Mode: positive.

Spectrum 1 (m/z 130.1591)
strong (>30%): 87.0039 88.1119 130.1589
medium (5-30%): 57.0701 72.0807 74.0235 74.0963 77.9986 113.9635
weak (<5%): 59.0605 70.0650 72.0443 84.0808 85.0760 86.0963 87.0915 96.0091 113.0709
Ion formula C8H20N+; adduct and structure open. Likely class: Organonitrogen compounds. Estimated probability 0.96. It comes off at 489 s.
Peaks:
- 57.0701 = C4H9+
- 72.0807 = C4H10N+
- 74.0963 = C4H12N+
- 86.0963 = C5H12N+
- 88.1119 = C5H14N+
- 130.1589 = C8H20N+ precursor

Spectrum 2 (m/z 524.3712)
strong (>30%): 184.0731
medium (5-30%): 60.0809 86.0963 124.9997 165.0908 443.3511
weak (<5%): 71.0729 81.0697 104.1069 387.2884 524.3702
lysophosphatidylcholine; LPC 18:0; C26H54NO7P; [M+H]+. It comes off at 490 s.
Peaks:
- 60.0809 = C3H10N+
- 86.0963 = C5H12N+
- 124.9997 = C2H6O4P+
- 165.0908 = C10H13O2+
- 184.0731 = C5H15NO4P+
- 524.3702 = C26H55NO7P+ precursor

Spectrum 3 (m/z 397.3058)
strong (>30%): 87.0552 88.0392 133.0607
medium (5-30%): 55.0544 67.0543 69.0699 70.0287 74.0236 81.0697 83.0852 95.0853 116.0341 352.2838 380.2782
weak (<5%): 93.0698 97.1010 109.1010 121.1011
[M+H]+ of FA 18:1 amide of asparagine, C22H40N2O4; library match, given at the level the spectrum supports. Class: N-acyl amide. It comes off at 490 s.
Peaks:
- 55.0544 = C4H7+
- 67.0543 = C5H7+
- 69.0699 = C5H9+
- 70.0287 = C3H4NO+
- 74.0236 = C2H4NO2+
- 81.0697 = C6H9+
- 83.0852 = C6H11+
- 87.0552 = C3H7N2O+
- 88.0392 = C3H6NO2+
- 93.0698 = C7H9+
- 95.0853 = C7H11+
- 97.1010 = C7H13+
- 109.1010 = C8H13+
- 116.0341 = C4H6NO3+
- 121.1011 = C9H13+
- 133.0607 = C4H9N2O3+

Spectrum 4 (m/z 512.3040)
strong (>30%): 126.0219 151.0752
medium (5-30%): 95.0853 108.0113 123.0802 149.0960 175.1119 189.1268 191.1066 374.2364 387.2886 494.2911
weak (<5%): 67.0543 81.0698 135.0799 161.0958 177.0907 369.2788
C27H46NO6S+; most likely C27H45NO6S as [M+H]+. No structure assigned. Estimated probability 0.82. It comes off at 490 s.
Peaks:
- 95.0853 = C7H11+
- 108.0113 = C2H6NO2S+
- 123.0802 = C8H11O+
- 126.0219 = C2H8NO3S+
- 149.0960 = C10H13O+
- 151.0752 = C9H11O2+
- 175.1119 = C12H15O+
- 189.1268 = C13H17O+
- 191.1066 = C12H15O2+
- 369.2788 = C25H37O2+
- 374.2364 = C19H36NO4S+
- 387.2886 = C25H39O3+
- 494.2911 = C27H44NO5S+
Ranked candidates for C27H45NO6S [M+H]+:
- Cc1c(O)cc2c(c1C)OC(C)(CCCC(C)CCCC(C)CCC(=O)NCCS(=O)(=O)O)CC2 (in silico) (0.17)
- none of these (0.83)

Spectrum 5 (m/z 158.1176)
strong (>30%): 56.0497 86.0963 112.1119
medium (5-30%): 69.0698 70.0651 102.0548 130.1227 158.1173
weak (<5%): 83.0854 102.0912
C8H16NO2+; most likely C8H15NO2 as [M+H]+. No structure assigned. Likely class: Carboxylic acids and derivatives. Estimated probability 0.87. It comes off at 491 s.
Peaks:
- 56.0497 = C3H6N+
- 69.0698 = C5H9+
- 70.0651 = C4H8N+
- 86.0963 = C5H12N+
- 102.0548 = C4H8NO2+
- 112.1119 = C7H14N+
- 130.1227 = C7H16NO+
- 158.1173 = C8H16NO2+ precursor
Ranked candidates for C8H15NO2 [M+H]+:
- 2-(ethenylamino)-4-methylpentanoic acid, C=CNC(CC(C)C)C(=O)O (0.13)
- 2-methyl-4-(2-methylpropyl)-1,3-oxazolidin-5-one, CC(C)CC1NC(C)OC1=O (0.04)
- none of these (0.83)

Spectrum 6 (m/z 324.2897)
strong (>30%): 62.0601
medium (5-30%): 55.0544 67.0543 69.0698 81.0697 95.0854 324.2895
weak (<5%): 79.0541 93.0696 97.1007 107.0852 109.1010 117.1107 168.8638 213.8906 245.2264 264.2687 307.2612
Lipid NAE 18:2 (C20H37NO2, [M+H]+); chains and positions are not fixed. Estimated probability 0.98. It comes off at 491 s.
Peaks:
- 55.0544 = C4H7+
- 62.0601 = C2H8NO+
- 67.0543 = C5H7+
- 69.0698 = C5H9+
- 79.0541 = C6H7+
- 81.0697 = C6H9+
- 93.0696 = C7H9+
- 95.0854 = C7H11+
- 264.2687 = C18H34N+
- 324.2895 = C20H38NO2+ precursor

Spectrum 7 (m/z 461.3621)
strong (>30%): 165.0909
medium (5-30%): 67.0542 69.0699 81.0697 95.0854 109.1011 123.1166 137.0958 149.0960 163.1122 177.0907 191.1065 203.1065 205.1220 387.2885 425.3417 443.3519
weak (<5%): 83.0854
Ion formula C29H49O4+; adduct and structure open. Likely class: Prenol lipids. Estimated probability 1.00. It comes off at 492 s.
Peaks:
- 67.0542 = C5H7+
- 69.0699 = C5H9+
- 81.0697 = C6H9+
- 83.0854 = C6H11+
- 95.0854 = C7H11+
- 109.1011 = C8H13+
- 123.1166 = C9H15+
- 137.0958 = C9H13O+
- 149.0960 = C10H13O+
- 163.1122 = C11H15O+
- 165.0909 = C10H13O2+
- 177.0907 = C11H13O2+
- 191.1065 = C12H15O2+
- 203.1065 = C13H15O2+
- 205.1220 = C13H17O2+
- 387.2885 = C25H39O3+
- 425.3417 = C29H45O2+
- 443.3519 = C29H47O3+

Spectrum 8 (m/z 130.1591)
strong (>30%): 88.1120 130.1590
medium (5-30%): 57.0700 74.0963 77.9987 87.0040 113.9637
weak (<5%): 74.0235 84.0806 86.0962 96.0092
Ion formula C8H20N+; adduct and structure open. Likely class: Organonitrogen compounds. Estimated probability 1.00. It comes off at 492 s.
Peaks:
- 57.0700 = C4H9+
- 74.0963 = C4H12N+
- 88.1120 = C5H14N+
- 130.1590 = C8H20N+ precursor

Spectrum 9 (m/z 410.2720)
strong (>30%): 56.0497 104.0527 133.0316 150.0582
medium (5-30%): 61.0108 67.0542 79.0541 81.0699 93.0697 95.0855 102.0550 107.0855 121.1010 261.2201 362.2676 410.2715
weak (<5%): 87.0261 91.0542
C23H40NO3S+; most likely C23H39NO3S as [M+H]+. No structure assigned. Likely class: Carboxylic acids and derivatives. Estimated probability 0.99. It comes off at 493 s.
Peaks:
- 56.0497 = C3H6N+
- 61.0108 = C2H5S+
- 67.0542 = C5H7+
- 79.0541 = C6H7+
- 81.0699 = C6H9+
- 87.0261 = C4H7S+
- 91.0542 = C7H7+
- 93.0697 = C7H9+
- 95.0855 = C7H11+
- 102.0550 = C4H8NO2+
- 104.0527 = C4H10NS+
- 107.0855 = C8H11+
- 121.1010 = C9H13+
- 133.0316 = C5H9O2S+
- 150.0582 = C5H12NO2S+
- 261.2201 = C18H29O+
- 362.2676 = C22H36NO3+
- 410.2715 = C23H40NO3S+ precursor

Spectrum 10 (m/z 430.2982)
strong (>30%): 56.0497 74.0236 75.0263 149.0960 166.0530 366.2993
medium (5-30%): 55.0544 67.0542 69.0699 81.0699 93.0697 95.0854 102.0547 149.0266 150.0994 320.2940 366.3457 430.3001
Ion formula C23H44NO4S+; adduct and structure open. Likely class: Carboxylic acids and derivatives. Estimated probability 0.99. It comes off at 493 s.
Peaks:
- 55.0544 = C4H7+
- 56.0497 = C3H6N+
- 67.0542 = C5H7+
- 69.0699 = C5H9+
- 74.0236 = C2H4NO2+
- 81.0699 = C6H9+
- 93.0697 = C7H9+
- 95.0854 = C7H11+
- 102.0547 = C4H8NO2+
- 149.0266 = C5H9O3S+
- 149.0960 = C10H13O+
- 166.0530 = C5H12NO3S+
- 320.2940 = C21H38NO+
- 366.2993 = C22H40NO3+
- 430.3001 = C23H44NO4S+ precursor

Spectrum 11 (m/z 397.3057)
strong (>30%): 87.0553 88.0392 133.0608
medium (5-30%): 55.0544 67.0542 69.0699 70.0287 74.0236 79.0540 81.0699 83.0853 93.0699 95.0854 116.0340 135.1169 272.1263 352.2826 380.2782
Lipid FA 18:1 amide of asparagine (C22H40N2O4, [M+H]+), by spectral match. Double-bond position and branching are not determined. Class: N-acyl amide. It comes off at 493 s.
Peaks:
- 55.0544 = C4H7+
- 67.0542 = C5H7+
- 69.0699 = C5H9+
- 70.0287 = C3H4NO+
- 74.0236 = C2H4NO2+
- 79.0540 = C6H7+
- 81.0699 = C6H9+
- 83.0853 = C6H11+
- 87.0553 = C3H7N2O+
- 88.0392 = C3H6NO2+
- 93.0699 = C7H9+
- 95.0854 = C7H11+
- 116.0340 = C4H6NO3+
- 133.0608 = C4H9N2O3+
- 135.1169 = C10H15+

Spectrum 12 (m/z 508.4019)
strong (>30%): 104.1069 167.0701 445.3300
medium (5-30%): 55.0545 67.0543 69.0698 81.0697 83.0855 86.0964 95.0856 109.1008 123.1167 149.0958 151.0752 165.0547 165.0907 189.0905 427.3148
Ion formula C30H54NO5+; adduct and structure open. Estimated probability 0.93. It comes off at 494 s.
Peaks:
- 55.0545 = C4H7+
- 67.0543 = C5H7+
- 69.0698 = C5H9+
- 81.0697 = C6H9+
- 83.0855 = C6H11+
- 95.0856 = C7H11+
- 109.1008 = C8H13+
- 123.1167 = C9H15+
- 149.0958 = C10H13O+
- 151.0752 = C9H11O2+
- 165.0547 = C9H9O3+
- 165.0907 = C10H13O2+
- 167.0701 = C9H11O3+
- 189.0905 = C12H13O2+
- 445.3300 = C28H45O4+

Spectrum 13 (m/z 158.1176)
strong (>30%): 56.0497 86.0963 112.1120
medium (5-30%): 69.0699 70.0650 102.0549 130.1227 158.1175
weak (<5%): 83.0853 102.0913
C8H16NO2+; most likely C8H15NO2 as [M+H]+. No structure assigned. Likely class: Carboxylic acids and derivatives. Estimated probability 0.87. It comes off at 494 s.
Peaks:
- 56.0497 = C3H6N+
- 69.0699 = C5H9+
- 70.0650 = C4H8N+
- 86.0963 = C5H12N+
- 102.0549 = C4H8NO2+
- 112.1120 = C7H14N+
- 130.1227 = C7H16NO+
- 158.1175 = C8H16NO2+ precursor
Ranked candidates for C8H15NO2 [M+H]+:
- 2-(ethenylamino)-4-methylpentanoic acid, C=CNC(CC(C)C)C(=O)O (0.13)
- 2-methyl-4-(2-methylpropyl)-1,3-oxazolidin-5-one, CC(C)CC1NC(C)OC1=O (0.04)
- none of these (0.83)

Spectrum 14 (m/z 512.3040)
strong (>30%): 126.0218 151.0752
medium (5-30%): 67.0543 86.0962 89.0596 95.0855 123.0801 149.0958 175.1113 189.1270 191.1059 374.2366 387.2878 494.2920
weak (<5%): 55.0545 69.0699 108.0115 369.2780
C27H46NO6S+; most likely C27H45NO6S as [M+H]+. No structure assigned. Estimated probability 0.95. It comes off at 494 s.
Peaks:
- 55.0545 = C4H7+
- 67.0543 = C5H7+
- 69.0699 = C5H9+
- 86.0962 = C5H12N+
- 95.0855 = C7H11+
- 123.0801 = C8H11O+
- 126.0218 = C2H8NO3S+
- 149.0958 = C10H13O+
- 151.0752 = C9H11O2+
- 175.1113 = C12H15O+
- 189.1270 = C13H17O+
- 191.1059 = C12H15O2+
- 369.2780 = C25H37O2+
- 374.2366 = C19H36NO4S+
- 387.2878 = C25H39O3+
- 494.2920 = C27H44NO5S+
Ranked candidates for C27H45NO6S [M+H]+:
- Cc1c(O)cc2c(c1C)OC(C)(CCCC(C)CCCC(C)CCC(=O)NCCS(=O)(=O)O)CC2 (in silico) (0.15)
- none of these (0.85)

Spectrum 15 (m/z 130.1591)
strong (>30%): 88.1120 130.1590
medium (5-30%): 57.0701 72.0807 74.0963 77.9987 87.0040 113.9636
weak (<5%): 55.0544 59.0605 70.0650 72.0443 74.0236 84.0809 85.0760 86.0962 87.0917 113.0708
Ion formula C8H20N+; adduct and structure open. Likely class: Organonitrogen compounds. Estimated probability 1.00. It comes off at 496 s.
Peaks:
- 57.0701 = C4H9+
- 72.0807 = C4H10N+
- 74.0963 = C4H12N+
- 86.0962 = C5H12N+
- 88.1120 = C5H14N+
- 130.1590 = C8H20N+ precursor

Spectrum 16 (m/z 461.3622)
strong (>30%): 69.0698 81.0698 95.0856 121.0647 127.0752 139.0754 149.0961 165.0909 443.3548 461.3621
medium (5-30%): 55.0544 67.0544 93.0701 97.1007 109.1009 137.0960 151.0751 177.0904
Tentative composition C29H49O4+. Estimated probability 0.86. It comes off at 497 s.
Peaks:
- 55.0544 = C4H7+
- 67.0544 = C5H7+
- 69.0698 = C5H9+
- 81.0698 = C6H9+
- 93.0701 = C7H9+
- 95.0856 = C7H11+
- 97.1007 = C7H13+
- 109.1009 = C8H13+
- 121.0647 = C8H9O+
- 127.0752 = C7H11O2+
- 137.0960 = C9H13O+
- 139.0754 = C8H11O2+
- 149.0961 = C10H13O+
- 151.0751 = C9H11O2+
- 165.0909 = C10H13O2+
- 177.0904 = C11H13O2+
- 461.3621 = C29H49O4+ precursor

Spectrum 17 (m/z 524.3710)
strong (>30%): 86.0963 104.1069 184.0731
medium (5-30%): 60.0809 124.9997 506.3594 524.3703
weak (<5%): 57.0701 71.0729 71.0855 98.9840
Lipid: LPC 18:0 (C26H54NO7P, [M+H]+). Branching and the place of the chain on the backbone are not determined. It comes off at 497 s.
Peaks:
- 60.0809 = C3H10N+
- 86.0963 = C5H12N+
- 104.1069 = C5H14NO+
- 124.9997 = C2H6O4P+
- 184.0731 = C5H15NO4P+
- 506.3594 = C26H53NO6P+
- 524.3703 = C26H55NO7P+ precursor

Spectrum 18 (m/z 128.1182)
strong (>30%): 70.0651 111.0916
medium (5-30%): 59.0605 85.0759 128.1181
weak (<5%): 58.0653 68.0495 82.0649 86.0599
C6H14N3+; most likely C6H13N3 as [M+H]+. No structure assigned. Estimated probability 0.91. It comes off at 497 s.
Peaks:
- 59.0605 = C2H7N2+
- 70.0651 = C4H8N+
- 82.0649 = C5H8N+
- 85.0759 = C4H9N2+
- 111.0916 = C6H11N2+
- 128.1181 = C6H14N3+ precursor
Ranked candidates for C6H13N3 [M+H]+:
- 2-(2-methyl-4,5-dihydroimidazol-1-yl)ethanamine, CC1=NCCN1CCN (0.23)
- (2-methyl-1,4,5,6-tetrahydropyrimidin-6-yl)methanamine, CC1=NCCC(CN)N1 (0.06)
- 2,6-dimethyl-1,4,5,6-tetrahydropyrimidin-4-amine, CC1=NC(N)CC(C)N1 (0.04)
- none of these (0.67)

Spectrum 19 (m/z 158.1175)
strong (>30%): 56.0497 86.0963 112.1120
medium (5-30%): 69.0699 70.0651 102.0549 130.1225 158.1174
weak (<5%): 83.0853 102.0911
C8H16NO2+; most likely C8H15NO2 as [M+H]+. No structure assigned. Likely class: Carboxylic acids and derivatives. Estimated probability 0.87. It comes off at 498 s.
Peaks:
- 56.0497 = C3H6N+
- 69.0699 = C5H9+
- 70.0651 = C4H8N+
- 86.0963 = C5H12N+
- 102.0549 = C4H8NO2+
- 112.1120 = C7H14N+
- 130.1225 = C7H16NO+
- 158.1174 = C8H16NO2+ precursor
Ranked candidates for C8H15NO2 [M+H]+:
- 2-(ethenylamino)-4-methylpentanoic acid, C=CNC(CC(C)C)C(=O)O (0.13)
- 2-methyl-4-(2-methylpropyl)-1,3-oxazolidin-5-one, CC(C)CC1NC(C)OC1=O (0.04)
- none of these (0.83)

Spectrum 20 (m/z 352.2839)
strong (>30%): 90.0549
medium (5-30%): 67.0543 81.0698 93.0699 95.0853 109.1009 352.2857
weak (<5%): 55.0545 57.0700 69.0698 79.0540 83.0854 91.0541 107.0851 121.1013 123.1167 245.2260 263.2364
[M+H]+ of FA 18:2 amide of alanine, C21H37NO3; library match, given at the level the spectrum supports. Compound class: N-acyl amide. It comes off at 498 s.
Peaks:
- 55.0545 = C4H7+
- 57.0700 = C4H9+
- 67.0543 = C5H7+
- 69.0698 = C5H9+
- 79.0540 = C6H7+
- 81.0698 = C6H9+
- 83.0854 = C6H11+
- 90.0549 = C3H8NO2+
- 91.0541 = C7H7+
- 93.0699 = C7H9+
- 95.0853 = C7H11+
- 107.0851 = C8H11+
- 109.1009 = C8H13+
- 121.1013 = C9H13+
- 123.1167 = C9H15+
- 245.2260 = C18H29+
- 263.2364 = C18H31O+
- 352.2857 = C21H38NO3+ precursor

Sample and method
Species: Mus musculus
MS platform: Q Exactive
Study: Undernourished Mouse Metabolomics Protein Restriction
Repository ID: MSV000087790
